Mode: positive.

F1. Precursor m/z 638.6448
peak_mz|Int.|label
58.066|27|C3H8N+
59.061|28|
60.045|21|C2H6NO+
81.071|21|C6H9+
88.113|19|C5H14N+
95.086|19|C7H11+
266.286|22|C18H36N+
284.295|37|C18H38NO+
354.374|28|C23H48NO+
580.641|100|C39H82NO+ (C2H2O2 lost)
581.642|22|
620.636|81|C41H82NO2+ (H2O lost)
621.643|31|
638.645|37|C41H84NO3+ (precursor)
Annotation: Ion C41H84NO3+, likely [M+H]+ of C41H83NO3; structure open. Likely class: Sphingolipids. Confidence 0.99. Elutes at 902 s.

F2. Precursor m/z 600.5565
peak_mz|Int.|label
57.071|47|C4H9+
59.061|18|
71.086|55|C5H11+
81.071|24|C6H9+
83.086|21|C6H11+
85.102|33|C6H13+
88.113|31|
95.086|36|C7H11+
299.260|31|C18H35O3+
313.274|34|C19H37O3+
327.289|35|C20H39O3+
341.306|27|C21H41O3+
565.519|100|C36H69O4+ (H2O + NH3 lost)
566.524|28|
Annotation: Composition C36H74NO5+; not identified further. Confidence 1.00. Elutes at 854 s.

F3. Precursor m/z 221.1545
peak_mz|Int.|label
57.071|100|C4H9+
98.976|35|
116.986|32|
119.086|7|C9H11+
134.997|20|
137.060|12|C8H9O2+ (C6H12 lost)
137.097|9|C9H13O+ (C5H8O lost)
147.081|7|C10H11O+ (C4H10O lost)
151.076|7|C9H11O2+ (C5H10 lost)
158.013|11|
161.096|9|C11H13O+ (C3H8O lost)
164.107|12|
165.091|39|C10H13O2+ (C4H8 lost)
221.154|15|C14H21O2+ (precursor)
Annotation: Ion C14H21O2+, likely [M+H]+ of C14H20O2; structure open. Confidence 0.96. Elutes at 158 s.
Ranked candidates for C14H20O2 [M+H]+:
2,6-Di-tert-butyl-1,4-benzoquinone, CC(C)(C)C1=CC(=O)C=C(C(C)(C)C)C1=O, p=0.34
CC(C)(C)C1=CC(=O)C(C(C)(C)C)=CC1=O, p=0.11
3,5-Di-tert-butyl-o-benzoquinone, CC(C)(C)C1=CC(=O)C(=O)C(C(C)(C)C)=C1, p=0.04
2,6-di(butan-2-yl)cyclohexa-2,5-diene-1,4-dione, CCC(C)C1=CC(=O)C=C(C(C)CC)C1=O, p=0.03
something else, p=0.48

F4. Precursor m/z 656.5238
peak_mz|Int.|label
67.055|64|C5H7+
69.071|24|C5H9+
79.055|44|C6H7+
81.071|76|C6H9+
91.055|39|C7H7+
93.071|43|C7H9+
95.086|58|C7H11+
105.071|29|C8H9+
109.102|26|C8H13+
119.086|29|C9H11+
131.086|25|C10H11+
133.102|25|C10H13+
335.259|46|C21H35O3+
337.275|100|C21H37O3+
Annotation: Lipid: DG 38:7 (C41H66O5, [M+NH4]+). Elutes at 754 s.

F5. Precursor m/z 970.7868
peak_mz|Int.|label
79.055|71|C6H7+
81.071|92|C6H9+
91.055|100|C7H7+
93.071|61|C7H9+
95.086|85|C7H11+
105.071|50|C8H9+
109.102|33|C8H13+
117.070|37|C9H9+
119.086|49|C9H11+
131.086|35|C10H11+
133.102|34|C10H13+
623.505|42|C41H67O4+
625.521|79|C41H69O4+
649.520|49|C43H69O4+
Annotation: Ion C63H104NO6+, likely [M+NH4]+ of C63H100O6; structure open. Likely class: Glycerolipids. Confidence 0.99. Elutes at 948 s.

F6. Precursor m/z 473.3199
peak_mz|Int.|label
57.071|15|C4H9+
59.061|30|
88.113|26|
91.929|7|
249.068|57|C13H14O3P+
250.071|4|
305.130|58|C17H22O3P+
306.134|11|
361.193|100|C21H30O3P+
362.197|18|
413.266|21|
417.257|47|C25H38O3P+ (C4H8 lost)
418.260|7|
473.317|36|C29H46O3P+ (precursor)
Annotation: Ion C29H46O3P+, likely [M+H]+ of C29H45O3P; structure open. Likely class: Benzene and substituted derivatives. Confidence 0.91. Elutes at 435 s.
Ranked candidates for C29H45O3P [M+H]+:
CC(C)(C)c1ccc(OP(C)(=O)Oc2ccc(C(C)(C)C)cc2C(C)(C)C)c(C(C)(C)C)c1, p=0.25
bis(2,4-ditert-butylphenyl) methyl phosphite, COP(Oc1ccc(C(C)(C)C)cc1C(C)(C)C)Oc1ccc(C(C)(C)C)cc1C(C)(C)C, p=0.14
Cc1cc(C(C)(C)C)c(OP(O)Oc2ccc(C(C)(C)C)cc2C(C)(C)C)c(C(C)(C)C)c1, p=0.11
something else, p=0.50

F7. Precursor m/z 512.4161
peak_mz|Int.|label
57.071|18|C4H9+
59.061|20|
71.086|27|C5H11+
85.102|16|C6H13+
89.060|100|C4H9O2+
101.060|9|C5H9O2+
111.045|7|C6H7O2+
129.055|12|C6H9O3+
133.086|56|C6H13O3+
147.065|6|C6H11O4+
177.113|14|C8H17O4+
327.202|71|C14H31O8+
328.207|8|
512.420|11|C26H58NO8+ (precursor)
Annotation: Ion C26H58NO8+, likely [M+NH4]+ of C26H54O8; structure open. Likely class: Organooxygen compounds. Confidence 0.91. Elutes at 223 s.
Ranked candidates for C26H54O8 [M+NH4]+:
Dodecylheptaglycol, CCCCCCCCCCCCOCCOCCOCCOCCOCCOCCOCCO, p=0.30
CCCCCCCCCCC(C)OCCOCCOCCOCCOCCOCCOCCO (in silico), p=0.05
something else, p=0.65

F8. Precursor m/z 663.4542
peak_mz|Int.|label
57.071|25|C4H9+
81.071|21|C6H9+
93.071|19|C7H9+
95.086|18|C7H11+
327.079|58|C18H16O4P+
339.290|41|
340.293|19|
383.142|48|C22H24O4P+
439.205|55|C26H32O4P+
495.267|100|C30H40O4P+
496.272|24|
551.330|33|C34H48O4P+
607.393|53|C38H56O4P+ (C4H8 lost)
663.451|35|C42H64O4P+ (precursor)
Annotation: Ion C42H64O4P+, likely [M+H]+ of C42H63O4P; structure open. Confidence 0.92. Elutes at 830 s.
Ranked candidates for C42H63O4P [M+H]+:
Tris(2,4-di-tert-butylphenyl)phosphate, CC(C)(C)c1ccc(OP(=O)(Oc2ccc(C(C)(C)C)cc2C(C)(C)C)Oc2ccc(C(C)(C)C)cc2C(C)(C)C)c(C(C)(C)C)c1, p=0.30
tris(3,5-ditert-butylphenyl) phosphate, CC(C)(C)c1cc(OP(=O)(Oc2cc(C(C)(C)C)cc(C(C)(C)C)c2)Oc2cc(C(C)(C)C)cc(C(C)(C)C)c2)cc(C(C)(C)C)c1, p=0.04
tris(3,4-ditert-butylphenyl) phosphate, CC(C)(C)c1ccc(OP(=O)(Oc2ccc(C(C)(C)C)c(C(C)(C)C)c2)Oc2ccc(C(C)(C)C)c(C(C)(C)C)c2)cc1C(C)(C)C, p=0.03
something else, p=0.63

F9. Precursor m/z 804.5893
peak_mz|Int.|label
59.061|6|
67.055|7|C5H7+
79.055|7|C6H7+
81.071|7|C6H9+
86.097|19|C5H12N+
91.055|6|C7H7+
93.071|7|C7H9+
95.086|5|C7H11+
125.001|8|C2H6O4P+
146.982|4|
184.074|100|C5H15NO4P+
385.275|28|
420.324|12|C22H47NO4P+
746.606|6|
Annotation: Composition C47H83NO7P+; not identified further. Likely class: Glycerophospholipids. Confidence 0.99. Elutes at 822 s.

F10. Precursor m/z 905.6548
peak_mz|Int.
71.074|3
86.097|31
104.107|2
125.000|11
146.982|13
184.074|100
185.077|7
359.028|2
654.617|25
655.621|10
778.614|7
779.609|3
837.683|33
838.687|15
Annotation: No annotation. Elutes at 874 s.

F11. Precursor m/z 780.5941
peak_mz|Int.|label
59.061|33|
67.055|33|C5H7+
69.071|17|C5H9+
79.055|25|C6H7+
81.071|32|C6H9+
91.055|34|C7H7+
93.071|21|C7H9+
95.086|27|C7H11+
105.071|20|C8H9+
146.982|21|
236.150|32|
322.347|20|C22H44N+
361.275|100|C23H37O3+
420.325|62|C22H47NO4P+
Annotation: Composition C45H83NO7P+; not identified further. Confidence 1.00. Elutes at 831 s.

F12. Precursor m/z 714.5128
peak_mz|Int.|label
57.071|15|C4H9+
67.055|14|C5H7+
69.071|8|C5H9+
71.086|18|C5H11+
73.029|6|C3H5O2+
79.055|8|C6H7+
81.071|21|C6H9+
91.928|13|
91.934|17|
93.071|14|C7H9+
95.086|21|C7H11+
184.074|54|C5H15NO4P+
573.489|100|C37H65O4+
574.493|26|
Annotation: Composition C39H73NO8P+; not identified further. Likely class: Glycerophospholipids. Confidence 0.99. Elutes at 722 s.

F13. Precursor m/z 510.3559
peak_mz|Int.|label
57.071|10|C4H9+
59.061|5|
60.082|8|C3H10N+
71.086|14|C5H11+
85.102|9|C6H13+
86.097|48|C5H12N+
104.108|48|C5H14NO+
125.000|4|C2H6O4P+
139.016|32|C3H8O4P+
147.065|4|
184.074|60|C5H15NO4P+
198.090|100|C6H17NO4P+
313.275|8|C19H37O3+
510.357|65|C25H53NO7P+ (precursor)
Annotation: lysophosphatidylcholine; LPC 17:0; C25H52NO7P; [M+H]+. Elutes at 243 s.

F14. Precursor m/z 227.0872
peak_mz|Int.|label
83.022|5|
84.960|27|
88.113|6|
95.022|6|C2H4N2NaO+
102.128|30|
102.971|4|
112.049|19|
138.028|30|C3H5N3NaO2+ (C2H7N3O lost)
143.997|5|
155.054|9|
167.054|100|C4H8N4NaO2+ (CH4N2O lost)
184.074|5|
186.059|6|
227.087|61|C5H12N6NaO3+ (precursor)
Annotation: Ion C5H12N6NaO3+, likely [M+Na]+ of C5H12N6O3; structure open. Confidence 0.94. Elutes at 97 s.
Ranked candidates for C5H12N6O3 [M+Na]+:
Dimethylene triurea, NC(=O)NCNC(=O)NCNC(N)=O, p=0.41
something else, p=0.59

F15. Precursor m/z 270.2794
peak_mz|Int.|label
57.071|25|C4H9+
69.071|3|C5H9+
71.086|27|C5H11+
81.071|4|C6H9+
83.086|5|C6H11+
85.102|15|C6H13+
95.086|11|C7H11+
97.102|3|C7H13+
102.092|5|C5H12NO+
109.102|7|C8H13+
175.148|6|
193.159|5|
228.196|4|
270.280|100|C17H36NO+ (precursor)
Annotation: Ion C17H36NO+, likely [M+H]+ of C17H35NO; structure open. Confidence 0.90. Elutes at 316 s.

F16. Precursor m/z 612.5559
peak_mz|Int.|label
57.071|28|C4H9+
67.055|17|C5H7+
69.071|21|C5H9+
71.086|27|C5H11+
81.071|28|C6H9+
83.086|24|C6H11+
85.102|18|C6H13+
95.086|33|C7H11+
97.102|20|C7H13+
109.102|15|C8H13+
313.274|100|C19H37O3+
339.290|84|C21H39O3+
577.520|72|C37H69O4+ (H2O + NH3 lost)
578.525|21|
Annotation: Composition C37H74NO5+; not identified further. Confidence 1.00. Elutes at 844 s.

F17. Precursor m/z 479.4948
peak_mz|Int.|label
58.066|27|C3H8N+
59.061|6|C2H7N2+
73.029|5|
81.071|3|
84.082|56|C5H10N+
88.113|100|C5H14N+
89.116|17|
91.928|4|
91.935|3|
123.117|27|C9H15+
340.359|3|
435.367|2|
462.469|2|
479.495|47|C31H63N2O+ (precursor)
Annotation: Tentative composition C31H63N2O+. Confidence 0.80. Elutes at 517 s.

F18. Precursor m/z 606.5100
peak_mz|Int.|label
67.055|66|C5H7+
69.071|64|C5H9+
81.071|83|C6H9+
83.086|50|C6H11+
93.071|52|C7H9+
95.086|83|C7H11+
109.102|39|C8H13+
121.102|37|C9H13+
123.117|29|C9H15+
261.222|31|C18H29O+
311.258|100|C19H35O3+
335.259|85|C21H35O3+
337.275|30|C21H37O3+
571.476|90|C37H63O4+ (H2O + NH3 lost)
Annotation: Head-group and chain ions give diacylglycerol: DG 16:1_18:3, C37H64O5, [M+NH4]+. Elutes at 757 s.

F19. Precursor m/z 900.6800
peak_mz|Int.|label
69.071|25|C5H9+
71.074|12|
71.086|12|C5H11+
81.071|12|C6H9+
83.086|29|C6H11+
86.097|63|C5H12N+
95.086|10|C7H11+
97.102|26|C7H13+
146.982|67|C2H5NaO4P+
184.074|57|
717.616|15|
841.610|29|C49H87NaO7P+ (C3H9N lost)
842.621|11|
900.683|100|C52H96NNaO7P+ (precursor)
Annotation: Lipid PC O-44:5 (C52H96NO7P, [M+Na]+); chains and positions are not fixed. This ion alone may not settle the call. Confidence 0.91. Elutes at 863 s.

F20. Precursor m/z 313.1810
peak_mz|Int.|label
57.071|100|C4H9+
59.050|4|C3H7O+
91.932|7|
95.086|6|C7H11+
103.076|6|C5H11O2+
109.102|5|C8H13+
142.160|5|
172.171|5|
193.112|5|
201.055|27|C12H9O3+
257.117|47|C16H17O3+ (C4H8 lost)
258.123|5|
297.191|5|
313.179|44|C20H25O3+ (precursor)
Annotation: Composition C20H25O3+; not identified further. Confidence 0.96. Elutes at 345 s.
Ranked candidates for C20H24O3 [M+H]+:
CC(C)(C)c1cc(C=C2C(=O)C=CC2=O)cc(C(C)(C)C)c1O, p=0.42
CC(C)(C)c1cc(C2=CC(=O)C=CC2=O)cc(C(C)(C)C)c1O, p=0.13
something else, p=0.45

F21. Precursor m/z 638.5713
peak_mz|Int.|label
67.055|20|C5H7+
69.071|32|C5H9+
81.071|27|C6H9+
83.086|28|C6H11+
93.071|12|C7H9+
95.086|33|C7H11+
97.102|20|C7H13+
109.102|18|C8H13+
121.102|17|C9H13+
135.117|14|C10H15+
339.290|100|C21H39O3+
340.293|15|
603.536|87|C39H71O4+ (H2O + NH3 lost)
604.539|25|
Annotation: Composition C39H76NO5+; not identified further. Likely class: Glycerolipids. Confidence 1.00. Elutes at 837 s.

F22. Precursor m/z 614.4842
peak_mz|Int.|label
57.071|12|C4H9+
59.061|48|
85.102|8|C6H13+
87.045|9|C4H7O2+
89.060|100|C4H9O2+
104.108|50|
133.086|51|C6H13O3+
146.982|8|
177.113|9|C8H17O4+
184.074|19|
415.254|36|C18H39O10+
483.248|23|
597.459|9|C31H65O10+ (NH3 lost)
614.487|12|C31H68NO10+ (precursor)
Annotation: Composition C31H68NO10+; not identified further. Confidence 0.93. Elutes at 219 s.

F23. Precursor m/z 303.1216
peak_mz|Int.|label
59.061|27|
60.081|9|
85.029|80|C4H5O2+
88.113|27|
99.045|31|C5H7O2+
102.129|13|
113.060|100|C6H9O2+
228.121|10|
242.101|12|
256.093|24|
256.120|29|
257.099|10|
284.111|10|
303.120|80|C15H20NaO5+ (precursor)
Annotation: Composition C15H20NaO5+; not identified further. This ion alone may not settle the call. Confidence 0.96. Elutes at 109 s.

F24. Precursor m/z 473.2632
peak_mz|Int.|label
59.061|46|
71.086|25|C5H11+
73.029|14|C3H5O2+
85.102|20|C6H13+
87.045|10|C4H7O2+
88.113|23|
89.061|100|C4H9O2+
102.128|13|
133.087|45|C6H13O3+
155.026|19|
177.112|21|C8H17O4+
281.168|66|
283.167|10|C12H28O5P+
325.194|14|C16H31NaO3P+
Annotation: Composition C22H43NaO7P+; not identified further. This ion alone may not settle the call. Confidence 0.98. Elutes at 185 s.

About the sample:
Source: Homo sapiens
Mass spectrometer: Q-Exactive
Preparation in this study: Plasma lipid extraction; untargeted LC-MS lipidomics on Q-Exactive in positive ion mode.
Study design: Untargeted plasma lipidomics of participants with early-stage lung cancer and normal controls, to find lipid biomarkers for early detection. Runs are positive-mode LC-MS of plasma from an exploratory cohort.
Clinical group: normal control
Method: positive mode LC-MS, Q-Exactive
Material: plasma
Title: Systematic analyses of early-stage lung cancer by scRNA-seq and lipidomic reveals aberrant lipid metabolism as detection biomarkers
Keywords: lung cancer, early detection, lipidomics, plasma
